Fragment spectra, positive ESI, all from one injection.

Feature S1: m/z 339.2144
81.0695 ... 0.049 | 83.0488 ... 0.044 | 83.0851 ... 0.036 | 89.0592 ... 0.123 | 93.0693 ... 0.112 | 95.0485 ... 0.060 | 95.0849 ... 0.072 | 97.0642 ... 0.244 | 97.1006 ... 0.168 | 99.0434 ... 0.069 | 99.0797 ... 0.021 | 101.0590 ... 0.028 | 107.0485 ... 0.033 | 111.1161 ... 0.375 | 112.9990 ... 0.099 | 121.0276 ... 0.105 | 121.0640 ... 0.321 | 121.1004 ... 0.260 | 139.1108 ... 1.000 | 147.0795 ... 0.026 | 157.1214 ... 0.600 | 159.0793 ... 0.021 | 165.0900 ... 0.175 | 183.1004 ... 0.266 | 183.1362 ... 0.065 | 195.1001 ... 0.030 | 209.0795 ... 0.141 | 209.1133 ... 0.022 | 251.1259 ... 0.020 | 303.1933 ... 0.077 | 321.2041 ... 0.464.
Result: Composition C19H31O5+; not identified further. Estimated probability 1.00. Retention 502 s.
Assigned peaks: 321.2041: C19H29O4+ (H2O lost); 303.1933: C19H27O3+ (2 H2O lost); 209.0795: C11H13O4+; 183.1362: C11H19O2+; 183.1004: C10H15O3+; 165.0900: C10H13O2+; 157.1214: C9H17O2+; 139.1108: C9H15O+; 121.1004: C9H13+; 121.0640: C8H9O+; 121.0276: C7H5O2+; 111.1161: C8H15+; 99.0434: C5H7O2+; 97.1006: C7H13+; 97.0642: C6H9O+; 95.0849: C7H11+; 95.0485: C6H7O+; 93.0693: C7H9+; 83.0488: C5H7O+; 81.0695: C6H9+

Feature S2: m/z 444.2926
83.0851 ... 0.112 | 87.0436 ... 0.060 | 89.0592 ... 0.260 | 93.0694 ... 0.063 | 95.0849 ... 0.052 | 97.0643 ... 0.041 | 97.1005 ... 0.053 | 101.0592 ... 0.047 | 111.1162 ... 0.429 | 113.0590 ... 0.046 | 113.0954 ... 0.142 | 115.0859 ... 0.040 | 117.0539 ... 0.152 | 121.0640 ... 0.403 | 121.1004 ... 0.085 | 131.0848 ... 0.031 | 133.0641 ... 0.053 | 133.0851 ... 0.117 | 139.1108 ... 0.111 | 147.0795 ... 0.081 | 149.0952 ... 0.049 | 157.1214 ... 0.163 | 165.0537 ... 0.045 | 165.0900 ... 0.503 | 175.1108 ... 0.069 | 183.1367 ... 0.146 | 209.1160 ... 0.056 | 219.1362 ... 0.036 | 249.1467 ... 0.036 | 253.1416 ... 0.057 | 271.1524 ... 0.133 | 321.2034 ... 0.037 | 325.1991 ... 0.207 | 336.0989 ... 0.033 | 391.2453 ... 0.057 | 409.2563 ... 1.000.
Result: Likely formula C23H38O7 ([M+NH4]+, ion C23H42NO7+). Estimated probability 0.96. Retention 503 s.
Assigned peaks: 409.2563: C23H37O6+ (H2O + NH3 lost); 391.2453: C23H35O5+ (2 H2O + NH3 lost); 325.1991: C18H29O5+; 271.1524: C14H23O5+; 253.1416: C14H21O4+; 209.1160: C12H17O3+; 183.1367: C11H19O2+; 175.1108: C12H15O+; 165.0900: C10H13O2+; 165.0537: C9H9O3+; 157.1214: C9H17O2+; 149.0952: C10H13O+; 147.0795: C10H11O+; 139.1108: C9H15O+; 133.0851: C6H13O3+; 133.0641: C9H9O+; 121.1004: C9H13+; 121.0640: C8H9O+; 117.0539: C5H9O3+; 113.0954: C7H13O+; 113.0590: C6H9O2+; 111.1162: C8H15+; 101.0592: C5H9O2+; 97.1005: C7H13+; 97.0643: C6H9O+; 95.0849: C7H11+; 93.0694: C7H9+; 89.0592: C4H9O2+; 87.0436: C4H7O2+; 83.0851: C6H11+

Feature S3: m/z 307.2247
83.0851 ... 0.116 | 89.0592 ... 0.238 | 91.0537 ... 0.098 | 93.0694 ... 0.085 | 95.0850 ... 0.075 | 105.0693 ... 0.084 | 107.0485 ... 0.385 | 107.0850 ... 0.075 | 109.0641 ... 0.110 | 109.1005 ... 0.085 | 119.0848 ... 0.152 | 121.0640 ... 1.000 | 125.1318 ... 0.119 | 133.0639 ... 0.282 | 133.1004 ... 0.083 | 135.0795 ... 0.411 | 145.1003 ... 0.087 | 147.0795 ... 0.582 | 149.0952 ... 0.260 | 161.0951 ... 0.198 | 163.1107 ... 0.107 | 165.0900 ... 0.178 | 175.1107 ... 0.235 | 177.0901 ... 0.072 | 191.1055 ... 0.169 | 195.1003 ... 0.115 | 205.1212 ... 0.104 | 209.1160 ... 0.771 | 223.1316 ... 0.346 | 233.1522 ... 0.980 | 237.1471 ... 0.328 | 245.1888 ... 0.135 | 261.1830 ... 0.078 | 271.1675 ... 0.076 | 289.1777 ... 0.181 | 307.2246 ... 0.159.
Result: Composition C19H31O3+; not identified further. Estimated probability 1.00. Retention 503 s.
Assigned peaks: 307.2246: C19H31O3+ precursor; 261.1830: C17H25O2+ (C2H6O lost); 245.1888: C17H25O+ (C2H6O2 lost); 237.1471: C14H21O3+ (C5H10 lost); 233.1522: C15H21O2+ (C4H10O lost); 223.1316: C13H19O3+ (C6H12 lost); 209.1160: C12H17O3+ (C7H14 lost); 205.1212: C13H17O2+; 195.1003: C11H15O3+; 191.1055: C12H15O2+; 177.0901: C11H13O2+; 175.1107: C12H15O+; 165.0900: C10H13O2+; 163.1107: C11H15O+; 161.0951: C11H13O+; 149.0952: C10H13O+; 147.0795: C10H11O+; 145.1003: C11H13+; 135.0795: C9H11O+; 133.1004: C10H13+; 133.0639: C9H9O+; 125.1318: C9H17+; 121.0640: C8H9O+; 119.0848: C9H11+; 109.1005: C8H13+; 109.0641: C7H9O+; 107.0850: C8H11+; 107.0485: C7H7O+; 105.0693: C8H9+; 95.0850: C7H11+; 93.0694: C7H9+; 91.0537: C7H7+; 83.0851: C6H11+

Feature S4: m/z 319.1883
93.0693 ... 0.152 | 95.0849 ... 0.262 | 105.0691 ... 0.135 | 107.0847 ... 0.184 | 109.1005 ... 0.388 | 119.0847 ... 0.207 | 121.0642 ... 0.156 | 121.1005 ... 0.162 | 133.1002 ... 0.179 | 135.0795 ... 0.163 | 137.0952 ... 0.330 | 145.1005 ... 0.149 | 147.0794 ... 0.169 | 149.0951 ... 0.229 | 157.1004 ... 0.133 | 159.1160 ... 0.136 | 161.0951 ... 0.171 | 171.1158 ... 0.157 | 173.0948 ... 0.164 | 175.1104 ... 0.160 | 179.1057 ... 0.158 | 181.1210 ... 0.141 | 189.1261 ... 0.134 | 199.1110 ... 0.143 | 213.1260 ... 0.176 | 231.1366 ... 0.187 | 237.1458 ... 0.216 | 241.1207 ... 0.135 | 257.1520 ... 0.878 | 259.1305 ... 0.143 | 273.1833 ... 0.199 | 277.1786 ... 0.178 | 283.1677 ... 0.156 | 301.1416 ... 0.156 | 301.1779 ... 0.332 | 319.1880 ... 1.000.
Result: Composition C19H27O4+; not identified further. Estimated probability 1.00. Retention 503 s.
Assigned peaks: 319.1880: C19H27O4+ precursor; 301.1779: C19H25O3+ (H2O lost); 283.1677: C19H23O2+ (2 H2O lost); 277.1786: C17H25O3+ (C2H2O lost); 273.1833: C18H25O2+ (CH2O2 lost); 259.1305: C16H19O3+ (C3H8O lost); 257.1520: C17H21O2+ (C2H6O2 lost); 241.1207: C16H17O2+ (C3H10O2 lost); 231.1366: C15H19O2+ (C4H8O2 lost); 213.1260: C15H17O+; 199.1110: C14H15O+; 189.1261: C13H17O+; 181.1210: C11H17O2+; 179.1057: C11H15O2+; 175.1104: C12H15O+; 173.0948: C12H13O+; 171.1158: C13H15+; 161.0951: C11H13O+; 159.1160: C12H15+; 157.1004: C12H13+; 149.0951: C10H13O+; 147.0794: C10H11O+; 145.1005: C11H13+; 137.0952: C9H13O+; 135.0795: C9H11O+; 133.1002: C10H13+; 121.1005: C9H13+; 121.0642: C8H9O+; 119.0847: C9H11+; 109.1005: C8H13+; 107.0847: C8H11+; 105.0691: C8H9+; 95.0849: C7H11+; 93.0693: C7H9+

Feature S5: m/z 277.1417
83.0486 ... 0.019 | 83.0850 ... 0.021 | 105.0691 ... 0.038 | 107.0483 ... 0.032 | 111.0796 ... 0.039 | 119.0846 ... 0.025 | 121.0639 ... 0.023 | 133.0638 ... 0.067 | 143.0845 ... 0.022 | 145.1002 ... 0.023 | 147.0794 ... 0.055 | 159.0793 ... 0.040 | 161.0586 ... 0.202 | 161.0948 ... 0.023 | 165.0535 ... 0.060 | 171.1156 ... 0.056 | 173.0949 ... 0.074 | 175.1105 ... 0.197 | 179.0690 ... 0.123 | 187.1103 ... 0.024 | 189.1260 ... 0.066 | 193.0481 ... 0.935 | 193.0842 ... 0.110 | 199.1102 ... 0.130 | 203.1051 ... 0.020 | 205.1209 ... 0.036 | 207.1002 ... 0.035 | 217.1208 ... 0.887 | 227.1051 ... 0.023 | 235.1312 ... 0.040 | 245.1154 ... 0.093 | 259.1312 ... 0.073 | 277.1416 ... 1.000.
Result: Composition C16H21O4+; not identified further. Estimated probability 0.98. Retention 504 s.
Assigned peaks: 277.1416: C16H21O4+ precursor; 259.1312: C16H19O3+ (H2O lost); 245.1154: C15H17O3+ (CH4O lost); 235.1312: C14H19O3+ (C2H2O lost); 217.1208: C14H17O2+ (C2H4O2 lost); 199.1102: C14H15O+ (C2H6O3 lost); 193.0842: C11H13O3+ (C5H8O lost); 193.0481: C10H9O4+ (C6H12 lost); 189.1260: C13H17O+ (C3H4O3 lost); 179.0690: C10H11O3+ (C6H10O lost); 175.1105: C12H15O+; 173.0949: C12H13O+; 171.1156: C13H15+; 165.0535: C9H9O3+; 161.0586: C10H9O2+; 159.0793: C11H11O+; 147.0794: C10H11O+; 133.0638: C9H9O+; 111.0796: C7H11O+; 105.0691: C8H9+

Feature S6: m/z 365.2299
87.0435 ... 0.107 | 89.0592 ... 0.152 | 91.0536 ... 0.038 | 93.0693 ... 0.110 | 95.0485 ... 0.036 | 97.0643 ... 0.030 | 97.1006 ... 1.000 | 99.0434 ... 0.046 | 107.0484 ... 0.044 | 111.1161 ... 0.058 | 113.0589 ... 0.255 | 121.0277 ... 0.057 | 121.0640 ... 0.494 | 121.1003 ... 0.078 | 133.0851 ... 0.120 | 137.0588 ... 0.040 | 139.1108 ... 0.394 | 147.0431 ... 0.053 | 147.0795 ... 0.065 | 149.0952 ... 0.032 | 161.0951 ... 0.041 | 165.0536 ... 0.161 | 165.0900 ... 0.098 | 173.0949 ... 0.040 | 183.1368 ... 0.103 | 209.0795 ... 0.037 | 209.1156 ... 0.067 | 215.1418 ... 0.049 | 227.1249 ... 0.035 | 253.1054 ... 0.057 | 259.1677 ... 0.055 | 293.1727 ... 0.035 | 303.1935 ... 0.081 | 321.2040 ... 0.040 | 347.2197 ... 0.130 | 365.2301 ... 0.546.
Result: Composition C21H33O5+; not identified further. Estimated probability 0.99. Retention 504 s.
Assigned peaks: 365.2301: C21H33O5+ precursor; 347.2197: C21H31O4+ (H2O lost); 321.2040: C19H29O4+ (C2H4O lost); 303.1935: C19H27O3+ (C2H6O2 lost); 259.1677: C17H23O2+; 253.1054: C13H17O5+; 215.1418: C15H19O+; 209.1156: C12H17O3+; 183.1368: C11H19O2+; 165.0900: C10H13O2+; 165.0536: C9H9O3+; 161.0951: C11H13O+; 147.0795: C10H11O+; 147.0431: C9H7O2+; 139.1108: C9H15O+; 121.1003: C9H13+; 121.0640: C8H9O+; 121.0277: C7H5O2+; 113.0589: C6H9O2+; 111.1161: C8H15+; 107.0484: C7H7O+; 99.0434: C5H7O2+; 97.1006: C7H13+; 93.0693: C7H9+; 87.0435: C4H7O2+

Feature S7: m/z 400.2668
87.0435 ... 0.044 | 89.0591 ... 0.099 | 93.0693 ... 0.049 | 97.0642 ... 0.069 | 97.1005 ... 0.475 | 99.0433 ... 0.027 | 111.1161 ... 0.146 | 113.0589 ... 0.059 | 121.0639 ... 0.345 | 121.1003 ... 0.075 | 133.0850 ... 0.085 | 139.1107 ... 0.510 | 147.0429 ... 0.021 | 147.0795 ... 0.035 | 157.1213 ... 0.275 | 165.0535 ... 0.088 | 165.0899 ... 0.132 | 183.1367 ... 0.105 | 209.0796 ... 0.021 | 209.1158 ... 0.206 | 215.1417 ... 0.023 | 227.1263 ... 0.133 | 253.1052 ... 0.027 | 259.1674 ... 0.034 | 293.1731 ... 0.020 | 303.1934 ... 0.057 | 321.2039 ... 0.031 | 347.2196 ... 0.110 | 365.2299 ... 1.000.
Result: Likely formula C21H34O6 ([M+NH4]+, ion C21H38NO6+). Estimated probability 0.98. Retention 504 s.
Assigned peaks: 365.2299: C21H33O5+ (H2O + NH3 lost); 347.2196: C21H31O4+ (2 H2O + NH3 lost); 303.1934: C19H27O3+ (C2H11NO3 lost); 227.1263: C12H19O4+; 209.1158: C12H17O3+; 183.1367: C11H19O2+; 165.0899: C10H13O2+; 165.0535: C9H9O3+; 157.1213: C9H17O2+; 139.1107: C9H15O+; 121.1003: C9H13+; 121.0639: C8H9O+; 113.0589: C6H9O2+; 111.1161: C8H15+; 97.1005: C7H13+; 97.0642: C6H9O+; 93.0693: C7H9+; 87.0435: C4H7O2+

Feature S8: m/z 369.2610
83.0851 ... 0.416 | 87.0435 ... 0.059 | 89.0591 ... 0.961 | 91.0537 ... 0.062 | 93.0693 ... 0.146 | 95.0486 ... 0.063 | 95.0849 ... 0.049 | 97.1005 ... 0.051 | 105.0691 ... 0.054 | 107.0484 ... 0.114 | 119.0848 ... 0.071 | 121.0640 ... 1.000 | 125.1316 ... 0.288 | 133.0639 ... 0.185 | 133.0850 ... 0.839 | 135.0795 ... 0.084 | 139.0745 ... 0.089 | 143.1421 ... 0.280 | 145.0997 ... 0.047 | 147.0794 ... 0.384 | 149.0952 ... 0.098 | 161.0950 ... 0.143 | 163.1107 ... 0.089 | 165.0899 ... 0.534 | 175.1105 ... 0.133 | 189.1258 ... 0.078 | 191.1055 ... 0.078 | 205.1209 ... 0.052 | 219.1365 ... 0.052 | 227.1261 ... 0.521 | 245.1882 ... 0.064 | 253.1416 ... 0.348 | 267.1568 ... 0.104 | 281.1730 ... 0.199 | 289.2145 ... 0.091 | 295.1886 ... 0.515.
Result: Composition C21H37O5+; not identified further. Estimated probability 1.00. Retention 505 s.
Assigned peaks: 295.1886: C17H27O4+ (C4H10O lost); 289.2145: C19H29O2+ (C2H8O3 lost); 281.1730: C16H25O4+ (C5H12O lost); 267.1568: C15H23O4+; 253.1416: C14H21O4+; 227.1261: C12H19O4+; 191.1055: C12H15O2+; 189.1258: C13H17O+; 175.1105: C12H15O+; 165.0899: C10H13O2+; 163.1107: C11H15O+; 161.0950: C11H13O+; 149.0952: C10H13O+; 147.0794: C10H11O+; 145.0997: C11H13+; 143.1421: C9H19O+; 139.0745: C8H11O2+; 135.0795: C9H11O+; 133.0639: C9H9O+; 125.1316: C9H17+; 121.0640: C8H9O+; 119.0848: C9H11+; 107.0484: C7H7O+; 105.0691: C8H9+; 97.1005: C7H13+; 95.0849: C7H11+; 95.0486: C6H7O+; 93.0693: C7H9+; 91.0537: C7H7+; 87.0435: C4H7O2+; 83.0851: C6H11+

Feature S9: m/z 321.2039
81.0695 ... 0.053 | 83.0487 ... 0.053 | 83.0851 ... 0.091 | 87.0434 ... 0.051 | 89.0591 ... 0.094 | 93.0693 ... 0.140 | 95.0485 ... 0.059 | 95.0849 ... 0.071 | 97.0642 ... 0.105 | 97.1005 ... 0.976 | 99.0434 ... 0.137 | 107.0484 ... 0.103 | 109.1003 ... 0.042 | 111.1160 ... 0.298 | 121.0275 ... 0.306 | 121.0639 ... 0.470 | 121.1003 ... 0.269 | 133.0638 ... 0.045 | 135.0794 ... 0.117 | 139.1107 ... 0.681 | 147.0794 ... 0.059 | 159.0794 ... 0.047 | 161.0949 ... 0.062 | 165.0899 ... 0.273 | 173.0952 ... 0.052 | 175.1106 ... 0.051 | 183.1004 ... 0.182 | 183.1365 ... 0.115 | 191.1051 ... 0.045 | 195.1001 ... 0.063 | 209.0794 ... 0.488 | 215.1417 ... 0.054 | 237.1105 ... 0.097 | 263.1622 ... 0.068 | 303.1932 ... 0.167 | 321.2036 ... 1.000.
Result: Composition C19H29O4+; not identified further. Estimated probability 0.99. Retention 506 s.
Assigned peaks: 321.2036: C19H29O4+ precursor; 303.1932: C19H27O3+ (H2O lost); 263.1622: C16H23O3+ (C3H6O lost); 237.1105: C13H17O4+ (C6H12 lost); 215.1417: C15H19O+; 209.0794: C11H13O4+; 195.1001: C11H15O3+; 191.1051: C12H15O2+; 183.1365: C11H19O2+; 183.1004: C10H15O3+; 175.1106: C12H15O+; 173.0952: C12H13O+; 165.0899: C10H13O2+; 161.0949: C11H13O+; 159.0794: C11H11O+; 147.0794: C10H11O+; 139.1107: C9H15O+; 135.0794: C9H11O+; 133.0638: C9H9O+; 121.1003: C9H13+; 121.0639: C8H9O+; 121.0275: C7H5O2+; 111.1160: C8H15+; 109.1003: C8H13+; 107.0484: C7H7O+; 99.0434: C5H7O2+; 97.1005: C7H13+; 97.0642: C6H9O+; 95.0849: C7H11+; 95.0485: C6H7O+; 93.0693: C7H9+; 87.0434: C4H7O2+; 83.0851: C6H11+; 83.0487: C5H7O+; 81.0695: C6H9+

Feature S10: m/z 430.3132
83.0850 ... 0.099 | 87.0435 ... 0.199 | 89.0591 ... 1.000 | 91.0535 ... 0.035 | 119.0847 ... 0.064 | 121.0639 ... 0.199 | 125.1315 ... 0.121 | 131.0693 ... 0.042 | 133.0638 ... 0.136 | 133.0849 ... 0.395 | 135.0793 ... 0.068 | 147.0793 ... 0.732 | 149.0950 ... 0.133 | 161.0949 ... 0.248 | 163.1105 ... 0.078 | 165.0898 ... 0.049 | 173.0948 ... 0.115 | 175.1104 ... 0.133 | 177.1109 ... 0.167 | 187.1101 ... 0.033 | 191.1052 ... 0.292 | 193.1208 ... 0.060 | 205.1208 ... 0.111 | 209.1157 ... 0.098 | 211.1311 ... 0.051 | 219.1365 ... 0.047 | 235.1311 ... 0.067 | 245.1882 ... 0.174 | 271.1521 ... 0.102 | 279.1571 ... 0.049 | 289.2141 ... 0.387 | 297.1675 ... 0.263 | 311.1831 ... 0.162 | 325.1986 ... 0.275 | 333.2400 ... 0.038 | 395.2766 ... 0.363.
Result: Likely formula C23H40O6 ([M+NH4]+, ion C23H44NO6+). Estimated probability 0.99. Retention 506 s.
Assigned peaks: 395.2766: C23H39O5+ (H2O + NH3 lost); 271.1521: C14H23O5+; 235.1311: C14H19O3+; 219.1365: C14H19O2+; 211.1311: C12H19O3+; 209.1157: C12H17O3+; 205.1208: C13H17O2+; 193.1208: C12H17O2+; 191.1052: C12H15O2+; 175.1104: C12H15O+; 173.0948: C12H13O+; 165.0898: C10H13O2+; 163.1105: C11H15O+; 161.0949: C11H13O+; 149.0950: C10H13O+; 147.0793: C10H11O+; 135.0793: C9H11O+; 133.0638: C9H9O+; 131.0693: C6H11O3+; 125.1315: C9H17+; 121.0639: C8H9O+; 119.0847: C9H11+; 87.0435: C4H7O2+; 83.0850: C6H11+

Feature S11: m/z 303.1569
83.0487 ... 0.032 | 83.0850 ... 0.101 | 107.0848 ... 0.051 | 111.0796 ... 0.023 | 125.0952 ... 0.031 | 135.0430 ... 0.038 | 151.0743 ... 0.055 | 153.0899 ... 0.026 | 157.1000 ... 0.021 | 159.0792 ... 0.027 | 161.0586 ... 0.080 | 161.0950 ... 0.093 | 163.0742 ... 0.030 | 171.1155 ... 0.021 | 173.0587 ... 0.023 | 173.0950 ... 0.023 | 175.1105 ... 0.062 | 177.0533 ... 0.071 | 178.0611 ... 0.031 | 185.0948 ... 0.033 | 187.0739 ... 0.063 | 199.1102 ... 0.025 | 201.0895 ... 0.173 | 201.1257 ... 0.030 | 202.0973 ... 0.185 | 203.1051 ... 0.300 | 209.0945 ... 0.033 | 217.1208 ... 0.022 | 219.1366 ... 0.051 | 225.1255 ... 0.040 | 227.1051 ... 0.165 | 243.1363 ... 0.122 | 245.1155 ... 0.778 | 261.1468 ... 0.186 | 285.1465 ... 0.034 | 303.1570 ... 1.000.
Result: Composition C18H23O4+; not identified further. Estimated probability 1.00. Retention 506 s.
Assigned peaks: 303.1570: C18H23O4+ precursor; 285.1465: C18H21O3+ (H2O lost); 261.1468: C16H21O3+ (C2H2O lost); 245.1155: C15H17O3+ (C3H6O lost); 243.1363: C16H19O2+ (C2H4O2 lost); 227.1051: C15H15O2+ (C3H8O2 lost); 225.1255: C16H17O+ (C2H6O3 lost); 219.1366: C14H19O2+ (C4H4O2 lost); 209.0945: C15H13O+ (C3H10O3 lost); 203.1051: C13H15O2+; 202.0973: C13H14O2+•; 201.0895: C13H13O2+; 187.0739: C12H11O2+; 185.0948: C13H13O+; 177.0533: C10H9O3+; 175.1105: C12H15O+; 161.0950: C11H13O+; 161.0586: C10H9O2+; 151.0743: C9H11O2+; 135.0430: C8H7O2+; 125.0952: C8H13O+; 107.0848: C8H11+; 83.0850: C6H11+; 83.0487: C5H7O+

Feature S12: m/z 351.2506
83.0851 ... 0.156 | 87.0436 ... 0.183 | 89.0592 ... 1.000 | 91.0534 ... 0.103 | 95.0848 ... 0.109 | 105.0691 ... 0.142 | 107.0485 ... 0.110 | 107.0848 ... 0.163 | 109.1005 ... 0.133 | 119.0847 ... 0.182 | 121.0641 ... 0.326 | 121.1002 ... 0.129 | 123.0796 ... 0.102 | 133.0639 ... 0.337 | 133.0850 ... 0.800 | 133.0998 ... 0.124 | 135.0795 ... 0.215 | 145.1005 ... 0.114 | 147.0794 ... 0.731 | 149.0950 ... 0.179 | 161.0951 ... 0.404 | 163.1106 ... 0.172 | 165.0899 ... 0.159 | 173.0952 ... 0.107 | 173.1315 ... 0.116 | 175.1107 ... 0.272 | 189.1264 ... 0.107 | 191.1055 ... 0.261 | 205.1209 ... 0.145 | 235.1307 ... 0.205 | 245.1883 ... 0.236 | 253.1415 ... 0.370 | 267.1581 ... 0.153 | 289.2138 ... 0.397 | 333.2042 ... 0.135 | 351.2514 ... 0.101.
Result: Composition C21H35O4+; not identified further. Estimated probability 1.00. Retention 507 s.
Assigned peaks: 351.2514: C21H35O4+ precursor; 289.2138: C19H29O2+ (C2H6O2 lost); 267.1581: C15H23O4+ (C6H12 lost); 253.1415: C14H21O4+ (C7H14 lost); 245.1883: C17H25O+; 235.1307: C14H19O3+; 205.1209: C13H17O2+; 191.1055: C12H15O2+; 189.1264: C13H17O+; 175.1107: C12H15O+; 173.1315: C13H17+; 173.0952: C12H13O+; 165.0899: C10H13O2+; 163.1106: C11H15O+; 161.0951: C11H13O+; 149.0950: C10H13O+; 147.0794: C10H11O+; 145.1005: C11H13+; 135.0795: C9H11O+; 133.0998: C10H13+; 133.0639: C9H9O+; 123.0796: C8H11O+; 121.1002: C9H13+; 121.0641: C8H9O+; 119.0847: C9H11+; 109.1005: C8H13+; 107.0848: C8H11+; 107.0485: C7H7O+; 105.0691: C8H9+; 95.0848: C7H11+; 91.0534: C7H7+; 87.0436: C4H7O2+; 83.0851: C6H11+

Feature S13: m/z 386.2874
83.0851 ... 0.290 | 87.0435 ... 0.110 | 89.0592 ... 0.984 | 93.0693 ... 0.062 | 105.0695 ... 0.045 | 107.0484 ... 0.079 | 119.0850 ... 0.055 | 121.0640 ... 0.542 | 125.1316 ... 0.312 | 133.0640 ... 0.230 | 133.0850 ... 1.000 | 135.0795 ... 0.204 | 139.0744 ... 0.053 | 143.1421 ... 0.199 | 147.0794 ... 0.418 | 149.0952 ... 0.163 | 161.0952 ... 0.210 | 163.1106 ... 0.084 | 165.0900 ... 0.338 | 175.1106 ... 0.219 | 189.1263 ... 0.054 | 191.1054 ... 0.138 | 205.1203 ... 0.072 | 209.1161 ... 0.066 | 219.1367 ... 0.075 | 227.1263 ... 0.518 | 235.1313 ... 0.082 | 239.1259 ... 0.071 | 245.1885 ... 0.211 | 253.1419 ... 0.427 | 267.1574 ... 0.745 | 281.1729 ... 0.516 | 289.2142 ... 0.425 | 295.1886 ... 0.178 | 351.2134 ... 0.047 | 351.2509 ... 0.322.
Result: Likely formula C21H36O5 ([M+NH4]+, ion C21H40NO5+). Estimated probability 1.00. Retention 508 s.
Assigned peaks: 351.2509: C21H35O4+ (H2O + NH3 lost); 289.2142: C19H29O2+ (C2H11NO3 lost); 227.1263: C12H19O4+; 209.1161: C12H17O3+; 205.1203: C13H17O2+; 191.1054: C12H15O2+; 189.1263: C13H17O+; 175.1106: C12H15O+; 165.0900: C10H13O2+; 163.1106: C11H15O+; 161.0952: C11H13O+; 149.0952: C10H13O+; 147.0794: C10H11O+; 143.1421: C9H19O+; 139.0744: C8H11O2+; 135.0795: C9H11O+; 133.0640: C9H9O+; 125.1316: C9H17+; 121.0640: C8H9O+; 119.0850: C9H11+; 107.0484: C7H7O+; 105.0695: C8H9+; 93.0693: C7H9+; 87.0435: C4H7O2+; 83.0851: C6H11+

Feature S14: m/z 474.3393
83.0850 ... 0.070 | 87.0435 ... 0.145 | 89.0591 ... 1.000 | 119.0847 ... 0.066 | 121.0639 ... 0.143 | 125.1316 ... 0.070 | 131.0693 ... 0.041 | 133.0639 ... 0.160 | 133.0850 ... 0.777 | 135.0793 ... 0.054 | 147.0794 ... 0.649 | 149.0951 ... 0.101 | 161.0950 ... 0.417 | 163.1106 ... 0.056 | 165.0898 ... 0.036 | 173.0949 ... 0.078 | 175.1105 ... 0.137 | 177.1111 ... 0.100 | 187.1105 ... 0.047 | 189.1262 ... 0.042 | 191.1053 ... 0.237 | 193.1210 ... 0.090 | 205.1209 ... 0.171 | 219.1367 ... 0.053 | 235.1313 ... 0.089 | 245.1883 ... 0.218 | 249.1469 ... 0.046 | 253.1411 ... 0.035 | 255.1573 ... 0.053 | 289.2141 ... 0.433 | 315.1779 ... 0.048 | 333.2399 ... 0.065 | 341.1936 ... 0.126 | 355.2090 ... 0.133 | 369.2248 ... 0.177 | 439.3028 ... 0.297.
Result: Likely formula C25H44O7 ([M+NH4]+, ion C25H48NO7+). Likely class: Benzene and substituted derivatives. Estimated probability 0.99. Retention 508 s.
Assigned peaks: 439.3028: C25H43O6+ (H2O + NH3 lost); 315.1779: C16H27O6+; 255.1573: C14H23O4+; 249.1469: C15H21O3+; 245.1883: C17H25O+; 235.1313: C14H19O3+; 219.1367: C14H19O2+; 205.1209: C13H17O2+; 193.1210: C12H17O2+; 191.1053: C12H15O2+; 189.1262: C13H17O+; 187.1105: C13H15O+; 175.1105: C12H15O+; 173.0949: C12H13O+; 163.1106: C11H15O+; 161.0950: C11H13O+; 149.0951: C10H13O+; 147.0794: C10H11O+; 135.0793: C9H11O+; 133.0639: C9H9O+; 131.0693: C6H11O3+; 125.1316: C9H17+; 121.0639: C8H9O+; 119.0847: C9H11+; 87.0435: C4H7O2+; 83.0850: C6H11+

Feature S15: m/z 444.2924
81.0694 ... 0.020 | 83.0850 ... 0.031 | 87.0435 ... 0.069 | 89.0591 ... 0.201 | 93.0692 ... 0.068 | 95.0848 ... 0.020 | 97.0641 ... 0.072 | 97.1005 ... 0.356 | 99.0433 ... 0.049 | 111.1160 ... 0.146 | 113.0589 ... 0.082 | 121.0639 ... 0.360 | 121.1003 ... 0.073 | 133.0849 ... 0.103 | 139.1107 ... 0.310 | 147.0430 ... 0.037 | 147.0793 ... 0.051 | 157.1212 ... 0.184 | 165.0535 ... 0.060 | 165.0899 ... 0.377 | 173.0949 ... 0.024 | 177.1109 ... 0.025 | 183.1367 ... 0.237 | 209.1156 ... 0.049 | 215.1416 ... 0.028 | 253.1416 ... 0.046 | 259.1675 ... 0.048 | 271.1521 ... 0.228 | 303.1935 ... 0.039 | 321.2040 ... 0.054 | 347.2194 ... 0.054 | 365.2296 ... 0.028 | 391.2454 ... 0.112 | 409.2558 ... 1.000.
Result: Likely formula C23H38O7 ([M+NH4]+, ion C23H42NO7+). Estimated probability 0.99. Retention 509 s.
Assigned peaks: 409.2558: C23H37O6+ (H2O + NH3 lost); 391.2454: C23H35O5+ (2 H2O + NH3 lost); 347.2194: C21H31O4+ (C2H11NO3 lost); 271.1521: C14H23O5+; 253.1416: C14H21O4+; 209.1156: C12H17O3+; 183.1367: C11H19O2+; 165.0899: C10H13O2+; 165.0535: C9H9O3+; 157.1212: C9H17O2+; 147.0793: C10H11O+; 139.1107: C9H15O+; 133.0849: C6H13O3+; 121.1003: C9H13+; 121.0639: C8H9O+; 113.0589: C6H9O2+; 111.1160: C8H15+; 99.0433: C5H7O2+; 97.1005: C7H13+; 97.0641: C6H9O+; 93.0692: C7H9+; 89.0591: C4H9O2+; 87.0435: C4H7O2+

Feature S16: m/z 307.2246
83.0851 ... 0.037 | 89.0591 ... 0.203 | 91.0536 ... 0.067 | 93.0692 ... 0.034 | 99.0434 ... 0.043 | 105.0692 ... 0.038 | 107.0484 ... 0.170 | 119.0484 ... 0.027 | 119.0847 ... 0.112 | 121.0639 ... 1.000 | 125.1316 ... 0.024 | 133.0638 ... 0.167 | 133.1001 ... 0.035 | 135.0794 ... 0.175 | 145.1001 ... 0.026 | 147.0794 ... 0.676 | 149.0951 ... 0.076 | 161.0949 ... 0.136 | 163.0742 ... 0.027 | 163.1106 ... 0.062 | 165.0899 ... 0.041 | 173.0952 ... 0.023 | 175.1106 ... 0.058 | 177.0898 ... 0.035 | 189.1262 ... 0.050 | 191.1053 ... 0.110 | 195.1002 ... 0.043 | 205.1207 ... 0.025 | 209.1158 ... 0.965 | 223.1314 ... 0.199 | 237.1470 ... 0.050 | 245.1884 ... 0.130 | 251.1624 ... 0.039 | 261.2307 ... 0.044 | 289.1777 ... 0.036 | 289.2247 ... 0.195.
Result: Composition C19H31O3+; not identified further. Estimated probability 1.00. Retention 509 s.
Assigned peaks: 245.1884: C17H25O+ (C2H6O2 lost); 237.1470: C14H21O3+ (C5H10 lost); 223.1314: C13H19O3+ (C6H12 lost); 209.1158: C12H17O3+ (C7H14 lost); 195.1002: C11H15O3+; 191.1053: C12H15O2+; 189.1262: C13H17O+; 175.1106: C12H15O+; 165.0899: C10H13O2+; 163.1106: C11H15O+; 161.0949: C11H13O+; 149.0951: C10H13O+; 147.0794: C10H11O+; 135.0794: C9H11O+; 133.0638: C9H9O+; 121.0639: C8H9O+; 119.0847: C9H11+; 107.0484: C7H7O+; 99.0434: C5H7O2+; 91.0536: C7H7+

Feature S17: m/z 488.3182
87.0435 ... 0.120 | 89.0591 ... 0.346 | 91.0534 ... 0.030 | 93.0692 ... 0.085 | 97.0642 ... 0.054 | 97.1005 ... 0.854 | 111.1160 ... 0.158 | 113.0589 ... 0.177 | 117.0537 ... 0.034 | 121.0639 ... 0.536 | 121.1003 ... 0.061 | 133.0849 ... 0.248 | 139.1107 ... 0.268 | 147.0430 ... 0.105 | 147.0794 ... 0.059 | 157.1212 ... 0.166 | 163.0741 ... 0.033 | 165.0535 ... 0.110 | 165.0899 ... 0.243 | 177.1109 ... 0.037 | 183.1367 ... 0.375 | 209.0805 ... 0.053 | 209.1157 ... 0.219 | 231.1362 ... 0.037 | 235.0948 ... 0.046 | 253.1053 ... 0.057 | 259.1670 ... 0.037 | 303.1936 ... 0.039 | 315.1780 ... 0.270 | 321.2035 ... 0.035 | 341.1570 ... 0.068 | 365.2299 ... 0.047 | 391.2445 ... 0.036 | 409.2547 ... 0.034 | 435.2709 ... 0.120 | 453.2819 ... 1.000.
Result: Likely formula C25H42O8 ([M+NH4]+, ion C25H46NO8+). Estimated probability 0.98. Retention 510 s.
Assigned peaks: 453.2819: C25H41O7+ (H2O + NH3 lost); 435.2709: C25H39O6+ (2 H2O + NH3 lost); 315.1780: C16H27O6+; 253.1053: C13H17O5+; 235.0948: C13H15O4+; 209.1157: C12H17O3+; 183.1367: C11H19O2+; 165.0899: C10H13O2+; 165.0535: C9H9O3+; 157.1212: C9H17O2+; 147.0794: C10H11O+; 147.0430: C9H7O2+; 139.1107: C9H15O+; 133.0849: C6H13O3+; 121.1003: C9H13+; 121.0639: C8H9O+; 113.0589: C6H9O2+; 111.1160: C8H15+; 97.1005: C7H13+; 97.0642: C6H9O+; 93.0692: C7H9+; 89.0591: C4H9O2+; 87.0435: C4H7O2+

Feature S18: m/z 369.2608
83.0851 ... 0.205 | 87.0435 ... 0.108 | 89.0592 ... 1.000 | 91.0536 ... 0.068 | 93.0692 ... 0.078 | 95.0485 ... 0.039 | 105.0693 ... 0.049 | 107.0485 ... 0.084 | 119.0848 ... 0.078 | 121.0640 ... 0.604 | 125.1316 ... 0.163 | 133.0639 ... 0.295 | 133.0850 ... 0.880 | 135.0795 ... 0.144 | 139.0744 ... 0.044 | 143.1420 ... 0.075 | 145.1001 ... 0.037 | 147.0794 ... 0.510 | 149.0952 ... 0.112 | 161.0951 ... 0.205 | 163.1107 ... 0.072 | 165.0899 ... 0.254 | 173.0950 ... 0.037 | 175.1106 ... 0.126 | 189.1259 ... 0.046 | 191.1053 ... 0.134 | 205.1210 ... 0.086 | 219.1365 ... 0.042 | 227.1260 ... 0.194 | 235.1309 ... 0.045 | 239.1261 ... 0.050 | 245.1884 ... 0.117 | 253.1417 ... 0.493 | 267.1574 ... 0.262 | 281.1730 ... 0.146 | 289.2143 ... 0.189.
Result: Likely formula C21H36O5 ([M+H]+, ion C21H37O5+). Estimated probability 1.00. Retention 511 s.
Assigned peaks: 289.2143: C19H29O2+ (C2H8O3 lost); 281.1730: C16H25O4+ (C5H12O lost); 267.1574: C15H23O4+; 253.1417: C14H21O4+; 239.1261: C13H19O4+; 227.1260: C12H19O4+; 191.1053: C12H15O2+; 189.1259: C13H17O+; 175.1106: C12H15O+; 165.0899: C10H13O2+; 163.1107: C11H15O+; 161.0951: C11H13O+; 149.0952: C10H13O+; 147.0794: C10H11O+; 143.1420: C9H19O+; 139.0744: C8H11O2+; 135.0795: C9H11O+; 133.0639: C9H9O+; 125.1316: C9H17+; 121.0640: C8H9O+; 119.0848: C9H11+; 107.0485: C7H7O+; 105.0693: C8H9+; 93.0692: C7H9+; 91.0536: C7H7+; 87.0435: C4H7O2+; 83.0851: C6H11+

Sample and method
Source given for the study: environmental samples
Instrument: Q Exactive
Preparation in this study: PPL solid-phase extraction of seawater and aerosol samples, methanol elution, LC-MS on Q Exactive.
This injection: time: bloom 3; extract: PPL solid-phase extraction, methanol elution; material: seawater dissolved organic matter
Project: IIN - MART2018 Sea Spray Aerosol
